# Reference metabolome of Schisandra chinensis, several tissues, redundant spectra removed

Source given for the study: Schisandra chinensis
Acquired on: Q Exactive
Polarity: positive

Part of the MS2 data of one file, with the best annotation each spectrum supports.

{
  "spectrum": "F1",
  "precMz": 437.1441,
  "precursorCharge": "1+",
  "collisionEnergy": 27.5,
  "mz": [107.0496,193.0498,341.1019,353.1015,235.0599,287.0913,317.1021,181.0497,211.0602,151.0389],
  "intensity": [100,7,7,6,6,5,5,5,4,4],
  "annotation": ["C7H7O+","C10H9O4+","C19H17O6+ (loss of C2H8O4)","C20H17O6+ (loss of CH8O4)","C12H11O5+","C16H15O5+ (loss of C5H10O5)","C17H17O6+ (loss of C4H8O4)","C9H9O4+","C10H11O5+","C8H7O3+"]
}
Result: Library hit: Nothofagin; C21H24O10; [M+H]+; O=C(CCc1ccc(O)cc1)c1c(O)cc(O)c(C2OC(CO)C(O)C(O)C2O)c1O. Could also be Phloridzin (O=C(CCc1ccc(O)cc1)c1c(O)cc(O)cc1OC1OC(CO)C(O)C(O)C1O). Class: Phenylpropanoids and polyketides > Linear 1,3-diarylpropanoids.

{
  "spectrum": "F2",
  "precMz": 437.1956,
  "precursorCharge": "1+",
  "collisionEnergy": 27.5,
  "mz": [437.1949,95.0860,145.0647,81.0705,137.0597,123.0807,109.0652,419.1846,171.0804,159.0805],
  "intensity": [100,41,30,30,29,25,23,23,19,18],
  "annotation": ["precursor","C7H11+","C10H9O+","C6H9+","C8H9O2+","C8H11O+","C7H9O+","","C12H11O+","C11H11O+"]
}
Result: The ion is C26H29O6+. Confidence 0.93.

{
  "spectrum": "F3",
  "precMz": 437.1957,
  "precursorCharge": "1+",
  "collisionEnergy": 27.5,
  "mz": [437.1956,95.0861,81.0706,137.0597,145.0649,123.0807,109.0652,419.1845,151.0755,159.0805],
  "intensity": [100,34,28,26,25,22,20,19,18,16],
  "annotation": ["precursor","C7H11+","C6H9+","C8H9O2+","C10H9O+","C8H11O+","C7H9O+","","C9H11O2+","C11H11O+"]
}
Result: The ion is C26H29O6+. Confidence 0.93.

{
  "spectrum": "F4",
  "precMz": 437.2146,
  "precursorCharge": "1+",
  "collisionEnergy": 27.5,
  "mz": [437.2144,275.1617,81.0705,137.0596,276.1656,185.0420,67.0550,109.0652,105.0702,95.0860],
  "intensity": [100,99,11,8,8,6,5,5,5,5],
  "annotation": ["precursor","C15H24NaO3+ (loss of C6H10O5)","C6H9+","C8H9O2+","","C6H10NaO5+","C5H7+","C7H9O+","C8H9+","C7H11+"]
}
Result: C21H34NaO8+; most likely C21H34O8 as [M+Na]+. No structure assigned. Confidence 0.98.

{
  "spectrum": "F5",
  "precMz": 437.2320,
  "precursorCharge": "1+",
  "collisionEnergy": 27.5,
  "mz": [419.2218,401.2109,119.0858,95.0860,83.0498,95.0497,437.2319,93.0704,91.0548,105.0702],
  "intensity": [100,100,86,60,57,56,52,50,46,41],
  "annotation": ["C27H31O4+ (loss of H2O)","C27H29O3+ (loss of 2 H2O)","C9H11+","C7H11+","C5H7O+","C6H7O+","precursor","C7H9+","C7H7+","C8H9+"]
}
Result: The ion is C27H33O5+. Likely class: Steroids and steroid derivatives. Confidence 0.97.

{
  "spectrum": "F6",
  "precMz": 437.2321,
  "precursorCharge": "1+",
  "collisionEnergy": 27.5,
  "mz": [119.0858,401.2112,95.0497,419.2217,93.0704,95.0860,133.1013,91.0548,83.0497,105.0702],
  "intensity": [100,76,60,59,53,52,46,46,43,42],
  "annotation": ["C9H11+","C27H29O3+ (loss of 2 H2O)","C6H7O+","C27H31O4+ (loss of H2O)","C7H9+","C7H11+","C10H13+","C7H7+","C5H7O+","C8H9+"]
}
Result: The ion is C27H33O5+. Likely class: Steroids and steroid derivatives. Confidence 0.97.

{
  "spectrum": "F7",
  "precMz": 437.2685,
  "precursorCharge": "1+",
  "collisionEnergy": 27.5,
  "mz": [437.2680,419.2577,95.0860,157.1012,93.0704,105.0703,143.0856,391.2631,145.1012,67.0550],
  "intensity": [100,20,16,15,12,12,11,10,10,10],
  "annotation": ["precursor","C28H35O3+ (loss of H2O)","C7H11+","C12H13+","C7H9+","C8H9+","C11H11+","C27H35O2+ (loss of CH2O2)","C11H13+","C5H7+"]
}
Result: The ion is C28H37O4+. Confidence 0.98.

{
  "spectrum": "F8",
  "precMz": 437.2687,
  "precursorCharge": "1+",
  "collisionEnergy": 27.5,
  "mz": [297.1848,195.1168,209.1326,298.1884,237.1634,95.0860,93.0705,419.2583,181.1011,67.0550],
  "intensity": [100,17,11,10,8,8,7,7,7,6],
  "annotation": ["C20H25O2+ (loss of C8H12O2)","C15H15+","C16H17+","","C18H21+","C7H11+","C7H9+","C28H35O3+ (loss of H2O)","C14H13+","C5H7+"]
}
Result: Ion formula probably C28H37O4+. Confidence 0.88.

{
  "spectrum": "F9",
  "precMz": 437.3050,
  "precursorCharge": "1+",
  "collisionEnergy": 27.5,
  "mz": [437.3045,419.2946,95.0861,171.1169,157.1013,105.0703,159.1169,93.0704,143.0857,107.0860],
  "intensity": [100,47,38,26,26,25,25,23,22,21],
  "annotation": ["precursor","C29H39O2+ (loss of H2O)","C7H11+","C13H15+","C12H13+","C8H9+","C12H15+","C7H9+","C11H11+","C8H11+"]
}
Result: The ion is C29H41O3+. Likely class: Steroids and steroid derivatives. Confidence 1.00.

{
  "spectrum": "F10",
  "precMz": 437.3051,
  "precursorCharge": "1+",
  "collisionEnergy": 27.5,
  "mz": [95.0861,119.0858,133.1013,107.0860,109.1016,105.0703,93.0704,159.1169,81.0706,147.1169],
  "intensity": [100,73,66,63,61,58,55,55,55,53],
  "annotation": ["C7H11+","C9H11+","C10H13+","C8H11+","C8H13+","C8H9+","C7H9+","C12H15+","C6H9+","C11H15+"]
}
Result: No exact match. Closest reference: enoxolone, CC1(C(=O)O)CCC2(C)CCC3(C)C(=CC(=O)C4C5(C)CCC(O)C(C)(C)C5CCC43C)C2C1 ([M+H-H2O]+ 453.3363), shifted by -16.0313 (-CH4). Ion formula C29H41O3+. The formula is firmer than the structure.

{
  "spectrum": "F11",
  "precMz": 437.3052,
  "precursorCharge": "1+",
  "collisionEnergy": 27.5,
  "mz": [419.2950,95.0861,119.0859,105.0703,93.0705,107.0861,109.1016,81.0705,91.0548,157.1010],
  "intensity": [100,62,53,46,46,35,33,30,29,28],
  "annotation": ["C29H39O2+ (loss of H2O)","C7H11+","C9H11+","C8H9+","C7H9+","C8H11+","C8H13+","C6H9+","C7H7+","C12H13+"]
}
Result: The ion is C29H41O3+. Likely class: Steroids and steroid derivatives. Confidence 1.00.

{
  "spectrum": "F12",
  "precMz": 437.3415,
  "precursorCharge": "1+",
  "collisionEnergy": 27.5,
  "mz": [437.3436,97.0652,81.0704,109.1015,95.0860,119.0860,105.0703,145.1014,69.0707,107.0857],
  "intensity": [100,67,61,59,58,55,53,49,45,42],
  "annotation": ["precursor","C6H9O+","C6H9+","C8H13+","C7H11+","C9H11+","C8H9+","C11H13+","C5H9+","C8H11+"]
}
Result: The ion is C30H45O2+. Confidence 0.99.

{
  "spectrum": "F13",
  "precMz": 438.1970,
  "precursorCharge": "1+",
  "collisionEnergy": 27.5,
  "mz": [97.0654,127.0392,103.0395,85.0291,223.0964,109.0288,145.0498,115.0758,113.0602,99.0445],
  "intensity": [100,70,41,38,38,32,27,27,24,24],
  "annotation": ["C6H9O+","C6H7O3+","C4H7O3+","C4H5O2+","C12H15O4+","C6H5O2+","C6H9O4+","C6H11O2+","C6H9O2+","C5H7O2+"]
}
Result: C18H32NO11+; most likely C18H28O11 as [M+NH4]+. No structure assigned. Confidence 0.99.

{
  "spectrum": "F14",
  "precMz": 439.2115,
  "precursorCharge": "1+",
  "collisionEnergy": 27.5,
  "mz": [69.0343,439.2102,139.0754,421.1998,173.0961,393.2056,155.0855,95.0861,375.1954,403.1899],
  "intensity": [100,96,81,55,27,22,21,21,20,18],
  "annotation": ["C4H5O+","precursor","C8H11O2+","","C12H13O+","C25H29O4+ (loss of CH2O2)","C12H11+","C7H11+","C25H27O3+ (loss of CH2O2 + H2O)","C26H27O4+ (loss of 2 H2O)"]
}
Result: The ion is C26H31O6+. Confidence 0.99.

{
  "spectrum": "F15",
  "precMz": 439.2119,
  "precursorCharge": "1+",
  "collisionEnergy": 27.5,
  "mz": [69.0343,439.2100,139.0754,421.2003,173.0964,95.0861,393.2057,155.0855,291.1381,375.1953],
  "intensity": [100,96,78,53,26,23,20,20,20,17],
  "annotation": ["C4H5O+","precursor","C8H11O2+","","C12H13O+","C7H11+","C25H29O4+ (loss of CH2O2)","C12H11+","C20H19O2+ (loss of C6H12O4)","C25H27O3+ (loss of CH2O2 + H2O)"]
}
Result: The ion is C26H31O6+. Confidence 0.99.

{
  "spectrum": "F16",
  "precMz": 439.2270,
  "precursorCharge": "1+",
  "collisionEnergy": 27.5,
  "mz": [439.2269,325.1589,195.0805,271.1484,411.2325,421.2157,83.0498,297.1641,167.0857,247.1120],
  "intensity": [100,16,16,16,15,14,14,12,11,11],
  "annotation": ["precursor","C24H21O+ (loss of C6H10O2)","C14H11O+","C21H19+ (loss of C9H12O3)","C29H31O2+ (loss of CO)","C30H29O2+ (loss of H2O)","C5H7O+","C23H21+ (loss of C7H10O3)","C13H11+","C18H15O+ (loss of C12H16O2)"]
}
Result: Ion formula probably C30H31O3+. Confidence 0.60.

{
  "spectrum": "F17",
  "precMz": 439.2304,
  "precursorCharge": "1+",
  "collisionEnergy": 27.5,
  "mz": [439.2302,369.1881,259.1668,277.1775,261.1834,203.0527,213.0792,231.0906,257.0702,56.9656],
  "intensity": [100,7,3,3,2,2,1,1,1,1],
  "annotation": ["precursor","C17H30NaO7+ (loss of C4H6O)","C15H24NaO2+ (loss of C6H12O6)","C15H26NaO3+ (loss of C6H10O5)","C15H26NaO2+ (loss of C6H10O6)","C6H12NaO6+","","","",""]
}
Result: The ion is C21H36NaO8+. Confidence 0.91.

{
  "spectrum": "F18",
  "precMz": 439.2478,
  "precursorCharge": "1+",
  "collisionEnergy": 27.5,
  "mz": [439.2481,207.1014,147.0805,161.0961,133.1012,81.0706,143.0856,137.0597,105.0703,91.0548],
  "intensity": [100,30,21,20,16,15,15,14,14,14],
  "annotation": ["precursor","C12H15O3+","C10H11O+","C11H13O+","C10H13+","C6H9+","C11H11+","C8H9O2+","C8H9+","C7H7+"]
}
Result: Ion formula probably C27H35O5+. Confidence 0.84.

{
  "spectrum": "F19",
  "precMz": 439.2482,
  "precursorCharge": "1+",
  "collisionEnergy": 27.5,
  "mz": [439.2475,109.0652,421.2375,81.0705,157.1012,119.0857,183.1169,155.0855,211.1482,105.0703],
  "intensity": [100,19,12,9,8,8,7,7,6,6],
  "annotation": ["precursor","C7H9O+","C27H33O4+ (loss of H2O)","C6H9+","C12H13+","C9H11+","C14H15+","C12H11+","C16H19+","C8H9+"]
}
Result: The ion is C27H35O5+. Likely class: Steroids and steroid derivatives. Confidence 0.97.

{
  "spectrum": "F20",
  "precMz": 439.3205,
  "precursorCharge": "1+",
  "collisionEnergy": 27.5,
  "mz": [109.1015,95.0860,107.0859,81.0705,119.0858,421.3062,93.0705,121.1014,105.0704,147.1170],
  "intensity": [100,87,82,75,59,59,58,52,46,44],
  "annotation": ["C8H13+","C7H11+","C8H11+","C6H9+","C9H11+","","C7H9+","C9H13+","C8H9+","C11H15+"]
}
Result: Level 3: related to the [M+H-H2O]+ ion of enoxolone, CC1(C(=O)O)CCC2(C)CCC3(C)C(=CC(=O)C4C5(C)CCC(O)C(C)(C)C5CCC43C)C2C1, with -CH2 (-14.0157 Da). Ion formula C29H43O3+. The formula is firmer than the structure.
